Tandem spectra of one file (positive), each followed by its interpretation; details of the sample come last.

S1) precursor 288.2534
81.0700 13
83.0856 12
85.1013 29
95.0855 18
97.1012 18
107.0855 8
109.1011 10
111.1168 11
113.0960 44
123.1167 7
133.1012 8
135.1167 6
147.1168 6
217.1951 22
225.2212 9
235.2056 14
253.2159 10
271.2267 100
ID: The ion is C16H34NO3+. Likely class: Fatty Acyls. (p = 0.99). tR 5.1 min.
Peak assignments: 271.2267 = C16H31O3+ (loss of NH3) | 253.2159 = C16H29O2+ (loss of H2O + NH3) | 235.2056 = C16H27O+ (loss of 2 H2O + NH3) | 225.2212 = C15H29O+ (loss of CH5NO2) | 217.1951 = C16H25+ (loss of H9NO3) | 147.1168 = C11H15+ | 135.1167 = C10H15+ | 133.1012 = C10H13+ | 123.1167 = C9H15+ | 113.0960 = C7H13O+ | 111.1168 = C8H15+ | 109.1011 = C8H13+ | 107.0855 = C8H11+ | 97.1012 = C7H13+ | 95.0855 = C7H11+ | 85.1013 = C6H13+ | 83.0856 = C6H11+ | 81.0700 = C6H9+

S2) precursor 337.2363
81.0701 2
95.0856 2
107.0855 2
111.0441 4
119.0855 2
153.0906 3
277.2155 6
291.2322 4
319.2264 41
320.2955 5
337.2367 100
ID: Ion formula probably C20H33O4+. (p = 0.74). tR 4.7 min.
Peak assignments: 337.2367 = C20H33O4+ precursor | 319.2264 = C20H31O3+ (loss of H2O) | 291.2322 = C19H31O2+ (loss of CH2O2) | 277.2155 = C18H29O2+ (loss of C2H4O2) | 153.0906 = C9H13O2+ | 119.0855 = C9H11+ | 111.0441 = C6H7O2+ | 107.0855 = C8H11+ | 95.0856 = C7H11+ | 81.0701 = C6H9+

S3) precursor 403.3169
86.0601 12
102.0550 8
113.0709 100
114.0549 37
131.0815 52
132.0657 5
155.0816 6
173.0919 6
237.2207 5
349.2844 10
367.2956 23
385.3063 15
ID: Likely formula C21H42N2O5 ([M+H]+, ion C21H43N2O5+). Likely class: Carboxylic acids and derivatives. (p = 0.98). tR 4.3 min.
Peak assignments: 385.3063 = C21H41N2O4+ (loss of H2O) | 367.2956 = C21H39N2O3+ (loss of 2 H2O) | 349.2844 = C21H37N2O2+ (loss of 3 H2O) | 237.2207 = C16H29O+ | 173.0919 = C7H13N2O3+ | 155.0816 = C7H11N2O2+ | 132.0657 = C5H10NO3+ | 131.0815 = C5H11N2O2+ | 114.0549 = C5H8NO2+ | 113.0709 = C5H9N2O+ | 102.0550 = C4H8NO2+ | 86.0601 = C4H8NO+

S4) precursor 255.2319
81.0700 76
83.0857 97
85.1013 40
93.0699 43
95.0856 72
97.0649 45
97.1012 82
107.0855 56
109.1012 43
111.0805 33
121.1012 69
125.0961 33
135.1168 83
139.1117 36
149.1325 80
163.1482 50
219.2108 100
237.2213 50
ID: The ion is C16H31O2+. Likely class: Fatty Acyls. (p = 1.00). tR 4.9 min.
Peak assignments: 237.2213 = C16H29O+ (loss of H2O) | 219.2108 = C16H27+ (loss of 2 H2O) | 139.1117 = C9H15O+ | 135.1168 = C10H15+ | 125.0961 = C8H13O+ | 121.1012 = C9H13+ | 111.0805 = C7H11O+ | 109.1012 = C8H13+ | 107.0855 = C8H11+ | 97.1012 = C7H13+ | 97.0649 = C6H9O+ | 95.0856 = C7H11+ | 93.0699 = C7H9+ | 85.1013 = C6H13+ | 83.0857 = C6H11+ | 81.0700 = C6H9+

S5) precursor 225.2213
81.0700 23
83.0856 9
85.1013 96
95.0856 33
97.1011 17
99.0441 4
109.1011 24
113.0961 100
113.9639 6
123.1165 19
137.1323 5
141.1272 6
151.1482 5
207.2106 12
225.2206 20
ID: The ion is C15H29O+. (p = 0.99). tR 5.1 min.
Peak assignments: 225.2206 = C15H29O+ precursor | 207.2106 = C15H27+ (loss of H2O) | 151.1482 = C11H19+ (loss of C4H10O) | 141.1272 = C9H17O+ (loss of C6H12) | 137.1323 = C10H17+ (loss of C5H12O) | 123.1165 = C9H15+ | 113.0961 = C7H13O+ | 109.1011 = C8H13+ | 97.1011 = C7H13+ | 95.0856 = C7H11+ | 85.1013 = C6H13+ | 83.0856 = C6H11+ | 81.0700 = C6H9+

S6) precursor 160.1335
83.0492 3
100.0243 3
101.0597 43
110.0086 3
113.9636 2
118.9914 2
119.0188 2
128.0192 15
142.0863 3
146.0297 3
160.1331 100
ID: The ion is C8H18NO2+. (p = 0.92). tR 0.3 min.
Peak assignments: 160.1331 = C8H18NO2+ precursor | 101.0597 = C5H9O2+ (loss of C3H9N) | 83.0492 = C5H7O+ (loss of C3H11NO)

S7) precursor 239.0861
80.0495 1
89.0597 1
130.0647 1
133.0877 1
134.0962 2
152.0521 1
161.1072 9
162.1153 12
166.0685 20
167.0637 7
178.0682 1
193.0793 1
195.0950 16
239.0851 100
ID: The ion is C11H15N2O2S+. (p = 0.96). tR 2.6 min.
Peak assignments: 239.0851 = C11H15N2O2S+ precursor | 195.0950 = C10H15N2S+ (loss of CO2) | 193.0793 = C10H13N2S+ (loss of CH2O2) | 178.0682 = C10H12NS+ (loss of CH3NO2) | 167.0637 = C8H11N2S+ (loss of C3H4O2) | 166.0685 = C9H12NS+ (loss of C2H3NO2) | 162.1153 = C10H14N2+• | 161.1072 = C10H13N2+ (loss of CH2O2S) | 152.0521 = C8H10NS+ (loss of C3H5NO2) | 134.0962 = C9H12N+ | 130.0647 = C9H8N+ | 80.0495 = C5H6N+

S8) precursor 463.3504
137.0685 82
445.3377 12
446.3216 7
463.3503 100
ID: Likely formula C25H48N2O4 ([M+Na]+, ion C25H48N2NaO4+). Likely class: Carboxylic acids and derivatives. Another ion of the same compound would help confirm this. (p = 0.91). tR 4.8 min.
Peak assignments: 463.3503 = C25H48N2NaO4+ precursor | 137.0685 = C5H10N2NaO+

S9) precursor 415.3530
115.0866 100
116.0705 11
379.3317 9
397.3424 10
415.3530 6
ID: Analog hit: a known compound | CCCCCCCCCCCCCCCCCC(=O)NC(CCCN)C(=O)O | [M+H]+ | delta +15.9949 | +O. Formula C23H46N2O4, [M+H]+. Suggests an extra oxygen (hydroxylated or oxidized form). The link is tentative. tR 4.7 min.
Peak assignments: 415.3530 = C23H47N2O4+ precursor | 397.3424 = C23H45N2O3+ (loss of H2O) | 379.3317 = C23H43N2O2+ (loss of 2 H2O) | 116.0705 = C5H10NO2+ | 115.0866 = C5H11N2O+

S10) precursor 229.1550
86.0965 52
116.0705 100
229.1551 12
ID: Likely formula C11H20N2O3 ([M+H]+, ion C11H21N2O3+). Likely class: Carboxylic acids and derivatives. (p = 1.00). tR 1.0 min.
Peak assignments: 229.1551 = C11H21N2O3+ precursor | 116.0705 = C5H10NO2+ | 86.0965 = C5H12N+
Ranked candidates for C11H20N2O3 [M+H]+: 15% H-Ile-Pro-OH, CCC(C)C(N)C(=O)N1CCCC1C(=O)O | 14% Leucylproline, CC(C)CC(N)C(=O)N1CCCC1C(=O)O | 71% not listed

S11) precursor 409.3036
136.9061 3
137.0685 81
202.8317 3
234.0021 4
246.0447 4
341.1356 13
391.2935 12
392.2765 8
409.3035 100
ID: Likely formula C21H42N2O4 ([M+Na]+, ion C21H42N2NaO4+). (p = 0.97). tR 4.3 min.
Peak assignments: 409.3035 = C21H42N2NaO4+ precursor | 392.2765 = C21H39NNaO4+ (loss of NH3) | 391.2935 = C21H40N2NaO3+ (loss of H2O) | 137.0685 = C5H10N2NaO+

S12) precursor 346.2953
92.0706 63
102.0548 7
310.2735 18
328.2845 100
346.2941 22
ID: Likely formula C19H39NO4 ([M+H]+, ion C19H40NO4+). (p = 1.00). tR 5.0 min.
Peak assignments: 346.2941 = C19H40NO4+ precursor | 328.2845 = C19H38NO3+ (loss of H2O) | 310.2735 = C19H36NO2+ (loss of 2 H2O) | 102.0548 = C4H8NO2+ | 92.0706 = C3H10NO2+
Ranked candidates for C19H39NO4 [M+H]+: 14% CCCCCCCCCCCCCCC(O)C(=O)NC(CO)CO (in silico) | 86% not listed

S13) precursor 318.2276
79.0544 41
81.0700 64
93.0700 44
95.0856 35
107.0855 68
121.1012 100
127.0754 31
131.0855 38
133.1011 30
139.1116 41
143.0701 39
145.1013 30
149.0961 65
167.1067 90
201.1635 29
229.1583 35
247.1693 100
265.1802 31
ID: The ion is C16H32NO5+. (p = 0.98). tR 3.1 min.
Peak assignments: 265.1802 = C16H25O3+ (loss of 2 H2O + NH3) | 247.1693 = C16H23O2+ (loss of H9NO3) | 229.1583 = C16H21O+ (loss of H11NO4) | 201.1635 = C15H21+ | 167.1067 = C10H15O2+ | 149.0961 = C10H13O+ | 145.1013 = C11H13+ | 143.0701 = C7H11O3+ | 139.1116 = C9H15O+ | 133.1011 = C10H13+ | 131.0855 = C10H11+ | 127.0754 = C7H11O2+ | 121.1012 = C9H13+ | 107.0855 = C8H11+ | 95.0856 = C7H11+ | 93.0700 = C7H9+ | 81.0700 = C6H9+ | 79.0544 = C6H7+

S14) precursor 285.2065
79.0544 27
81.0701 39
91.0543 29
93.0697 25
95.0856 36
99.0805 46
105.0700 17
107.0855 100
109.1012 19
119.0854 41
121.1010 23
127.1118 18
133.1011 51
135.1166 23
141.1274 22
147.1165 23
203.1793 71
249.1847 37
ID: Likely formula C16H28O4 ([M+H]+, ion C16H29O4+). (p = 0.80). tR 3.5 min.
Peak assignments: 249.1847 = C16H25O2+ (loss of 2 H2O) | 203.1793 = C15H23+ (loss of CH6O4) | 147.1165 = C11H15+ | 141.1274 = C9H17O+ | 135.1166 = C10H15+ | 133.1011 = C10H13+ | 127.1118 = C8H15O+ | 121.1010 = C9H13+ | 119.0854 = C9H11+ | 109.1012 = C8H13+ | 107.0855 = C8H11+ | 105.0700 = C8H9+ | 99.0805 = C6H11O+ | 95.0856 = C7H11+ | 93.0697 = C7H9+ | 91.0543 = C7H7+ | 81.0701 = C6H9+ | 79.0544 = C6H7+

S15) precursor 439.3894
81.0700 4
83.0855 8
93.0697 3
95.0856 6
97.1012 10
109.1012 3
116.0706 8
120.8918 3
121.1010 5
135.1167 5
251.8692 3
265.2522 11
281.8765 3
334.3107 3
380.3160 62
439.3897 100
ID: Ion formula probably C26H51N2O3+. (p = 0.66). tR 5.3 min.
Peak assignments: 439.3897 = C26H51N2O3+ precursor | 380.3160 = C23H42NO3+ (loss of C3H9N) | 334.3107 = C22H40NO+ | 265.2522 = C18H33O+ | 135.1167 = C10H15+ | 121.1010 = C9H13+ | 116.0706 = C5H10NO2+ | 109.1012 = C8H13+ | 97.1012 = C7H13+ | 95.0856 = C7H11+ | 93.0697 = C7H9+ | 83.0855 = C6H11+ | 81.0700 = C6H9+

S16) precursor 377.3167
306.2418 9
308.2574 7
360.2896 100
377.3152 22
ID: The ion is C23H41N2O2+. (p = 1.00). tR 4.0 min.
Peak assignments: 377.3152 = C23H41N2O2+ precursor | 360.2896 = C23H38NO2+ (loss of NH3) | 308.2574 = C19H34NO2+ (loss of C4H7N) | 306.2418 = C19H32NO2+ (loss of C4H9N)

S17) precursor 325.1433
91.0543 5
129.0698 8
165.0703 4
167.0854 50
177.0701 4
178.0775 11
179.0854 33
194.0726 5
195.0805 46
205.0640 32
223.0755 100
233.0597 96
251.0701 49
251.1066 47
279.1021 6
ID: Likely formula C20H20O4 ([M+H]+, ion C20H21O4+). (p = 0.97). tR 5.1 min.
Peak assignments: 279.1021 = C18H15O3+ (loss of C2H6O) | 251.1066 = C17H15O2+ (loss of C3H6O2) | 251.0701 = C16H11O3+ (loss of C4H10O) | 223.0755 = C15H11O2+ | 205.0640 = C15H9O+ | 195.0805 = C14H11O+ | 179.0854 = C14H11+ | 178.0775 = C14H10+• | 177.0701 = C14H9+ | 167.0854 = C13H11+ | 165.0703 = C13H9+ | 129.0698 = C10H9+ | 91.0543 = C7H7+
Ranked candidates for C20H20O4 [M+H]+: 34% diethyl (E)-2,3-diphenylbut-2-enedioate, CCOC(=O)C(=C(C(=O)OCC)c1ccccc1)c1ccccc1 | 66% not listed

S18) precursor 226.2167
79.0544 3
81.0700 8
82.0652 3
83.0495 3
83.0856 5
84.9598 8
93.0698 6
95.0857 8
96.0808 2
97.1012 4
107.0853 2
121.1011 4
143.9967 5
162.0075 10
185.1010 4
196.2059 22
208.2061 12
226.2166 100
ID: The ion is C14H28NO+. (p = 1.00). tR 3.8 min.
Peak assignments: 226.2166 = C14H28NO+ precursor | 208.2061 = C14H26N+ (loss of H2O) | 196.2059 = C13H26N+ (loss of CH2O) | 121.1011 = C9H13+ | 107.0853 = C8H11+ | 97.1012 = C7H13+ | 96.0808 = C6H10N+ | 95.0857 = C7H11+ | 93.0698 = C7H9+ | 83.0856 = C6H11+ | 83.0495 = C5H7O+ | 82.0652 = C5H8N+ | 81.0700 = C6H9+ | 79.0544 = C6H7+

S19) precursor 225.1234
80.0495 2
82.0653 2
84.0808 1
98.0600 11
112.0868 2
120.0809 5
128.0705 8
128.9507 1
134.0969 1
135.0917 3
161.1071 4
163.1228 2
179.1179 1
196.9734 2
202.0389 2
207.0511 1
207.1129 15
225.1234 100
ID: The ion is C11H17N2O3+. (p = 0.99). tR 0.5 min.
Peak assignments: 225.1234 = C11H17N2O3+ precursor | 207.1129 = C11H15N2O2+ (loss of H2O) | 179.1179 = C10H15N2O+ (loss of CH2O2) | 163.1228 = C10H15N2+ (loss of CH2O3) | 161.1071 = C10H13N2+ (loss of CH2O2 + H2O) | 135.0917 = C8H11N2+ (loss of C3H6O3) | 134.0969 = C9H12N+ (loss of C2H5NO3) | 128.0705 = C6H10NO2+ (loss of C5H7NO) | 120.0809 = C8H10N+ | 98.0600 = C5H8NO+ | 84.0808 = C5H10N+ | 82.0653 = C5H8N+ | 80.0495 = C5H6N+

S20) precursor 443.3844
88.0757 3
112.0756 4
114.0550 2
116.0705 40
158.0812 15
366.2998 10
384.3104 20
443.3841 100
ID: Formula only (level 4): C25H50N2O4, [M+H]+. tR 4.6 min.
Peak assignments: 443.3841 = C25H51N2O4+ precursor | 384.3104 = C22H42NO4+ (loss of C3H9N) | 366.2998 = C22H40NO3+ (loss of C3H11NO) | 158.0812 = C7H12NO3+ | 116.0705 = C5H10NO2+ | 114.0550 = C5H8NO2+ | 112.0756 = C6H10NO+ | 88.0757 = C4H10NO+

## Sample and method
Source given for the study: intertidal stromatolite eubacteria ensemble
Mass spectrometer: Q Exactive
Preparation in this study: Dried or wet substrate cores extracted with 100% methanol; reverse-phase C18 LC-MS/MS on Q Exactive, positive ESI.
Extract: methanol (100%)
Setting: Middle of pool
Time: day 2
Material: stromatolite substrate core
Method: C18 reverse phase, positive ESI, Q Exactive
Core depth: middle
Dataset: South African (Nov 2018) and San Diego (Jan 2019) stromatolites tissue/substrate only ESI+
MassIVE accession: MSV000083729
